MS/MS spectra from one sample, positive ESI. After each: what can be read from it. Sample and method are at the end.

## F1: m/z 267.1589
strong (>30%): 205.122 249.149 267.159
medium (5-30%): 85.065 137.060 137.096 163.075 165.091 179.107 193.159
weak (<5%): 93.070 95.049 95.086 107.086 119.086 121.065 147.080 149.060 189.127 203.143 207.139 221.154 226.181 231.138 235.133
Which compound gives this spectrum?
Composition C15H23O4+; not identified further. RT 536 s.
Peaks: 85.065 C5H9O+; 95.086 C7H11+; 137.060 C8H9O2+; 137.096 C9H13O+; 163.075 C10H11O2+; 165.091 C10H13O2+; 179.107 C11H15O2+ loss of C4H8O2; 193.159 C13H21O+ loss of C2H2O3; 205.122 C13H17O2+ loss of C2H6O2; 221.154 C14H21O2+ loss of CH2O2; 231.138 C15H19O2+ loss of 2 H2O; 249.149 C15H21O3+ loss of H2O; 267.159 precursor

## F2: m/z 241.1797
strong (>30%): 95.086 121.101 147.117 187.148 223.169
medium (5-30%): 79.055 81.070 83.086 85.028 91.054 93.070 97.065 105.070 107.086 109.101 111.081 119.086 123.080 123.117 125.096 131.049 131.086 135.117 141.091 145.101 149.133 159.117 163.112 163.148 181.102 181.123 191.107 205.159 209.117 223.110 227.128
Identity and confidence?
Likely formula C14H24O3 ([M+H]+, ion C14H25O3+). RT 542 s.
Peaks: 79.055 C6H7+; 81.070 C6H9+; 83.086 C6H11+; 85.028 C4H5O2+; 91.054 C7H7+; 93.070 C7H9+; 95.086 C7H11+; 97.065 C6H9O+; 105.070 C8H9+; 107.086 C8H11+; 109.101 C8H13+; 111.081 C7H11O+; 119.086 C9H11+; 121.101 C9H13+; 123.080 C8H11O+; 123.117 C9H15+; 125.096 C8H13O+; 131.086 C10H11+; 135.117 C10H15+; 141.091 C8H13O2+; 145.101 C11H13+ loss of C3H12O3; 147.117 C11H15+ loss of C3H10O3; 149.133 C11H17+ loss of C3H8O3; 159.117 C12H15+ loss of C2H10O3; 163.112 C11H15O+ loss of C3H10O2; 163.148 C12H19+ loss of C2H6O3; 181.123 C11H17O2+ loss of C3H8O; 187.148 C14H19+ loss of 3 H2O; 205.159 C14H21O+ loss of 2 H2O; 223.169 C14H23O2+ loss of H2O

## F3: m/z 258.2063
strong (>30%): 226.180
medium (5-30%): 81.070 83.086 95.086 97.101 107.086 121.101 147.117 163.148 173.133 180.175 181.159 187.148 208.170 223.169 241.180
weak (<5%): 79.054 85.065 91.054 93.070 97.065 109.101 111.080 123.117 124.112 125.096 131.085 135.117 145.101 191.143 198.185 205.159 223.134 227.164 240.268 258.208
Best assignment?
Composition C14H28NO3+; not identified further. RT 542 s.
Peaks: 81.070 C6H9+; 83.086 C6H11+; 93.070 C7H9+; 95.086 C7H11+; 97.101 C7H13+; 107.086 C8H11+; 121.101 C9H13+; 131.085 C10H11+; 147.117 C11H15+; 163.148 C12H19+ loss of C2H9NO3; 173.133 C13H17+ loss of CH11NO3; 180.175 C12H22N+ loss of C2H6O3; 181.159 C12H21O+ loss of C2H7NO2; 187.148 C14H19+ loss of H9NO3; 208.170 C13H22NO+ loss of CH6O2; 223.169 C14H23O2+ loss of H2O + NH3; 226.180 C13H24NO2+ loss of CH4O; 241.180 C14H25O3+ loss of NH3; 258.208 precursor

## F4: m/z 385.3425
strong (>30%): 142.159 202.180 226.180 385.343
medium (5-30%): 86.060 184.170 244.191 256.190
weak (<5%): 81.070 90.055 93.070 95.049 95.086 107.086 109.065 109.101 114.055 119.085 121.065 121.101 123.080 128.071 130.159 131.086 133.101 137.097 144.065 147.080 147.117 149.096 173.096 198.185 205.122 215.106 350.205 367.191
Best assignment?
Likely formula C22H44N2O3 ([M+H]+, ion C22H45N2O3+). RT 531 s.
Peaks: 86.060 C4H8NO+; 95.086 C7H11+; 114.055 C5H8NO2+; 128.071 C6H10NO2+; 142.159 C9H20N+; 144.065 C6H10NO3+; 184.170 C11H22NO+; 202.180 C11H24NO2+; 226.180 C13H24NO2+; 244.191 C13H26NO3+; 256.190 C14H26NO3+; 385.343 precursor

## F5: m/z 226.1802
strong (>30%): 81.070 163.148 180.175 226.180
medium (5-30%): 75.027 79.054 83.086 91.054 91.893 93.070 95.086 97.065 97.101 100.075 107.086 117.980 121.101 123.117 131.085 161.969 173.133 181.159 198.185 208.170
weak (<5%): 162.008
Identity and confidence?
Composition C13H24NO2+; not identified further. RT 541 s.
Peaks: 79.054 C6H7+; 81.070 C6H9+; 83.086 C6H11+; 91.054 C7H7+; 93.070 C7H9+; 95.086 C7H11+; 97.065 C6H9O+; 97.101 C7H13+; 100.075 C5H10NO+; 107.086 C8H11+; 121.101 C9H13+; 123.117 C9H15+; 131.085 C10H11+ loss of C3H13NO2; 163.148 C12H19+ loss of CH5NO2; 173.133 C13H17+ loss of 2 H2O + NH3; 180.175 C12H22N+ loss of CH2O2; 181.159 C12H21O+ loss of CH3NO; 198.185 C12H24NO+ loss of CO; 208.170 C13H22NO+ loss of H2O; 226.180 precursor

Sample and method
Source given for the study: Ocean Environmental Samples
Instrument: Q Exactive
Sample: method: Q Exactive LC-MS
Project: 220420 PlumesBlooms EnvMetabOrbi
Repository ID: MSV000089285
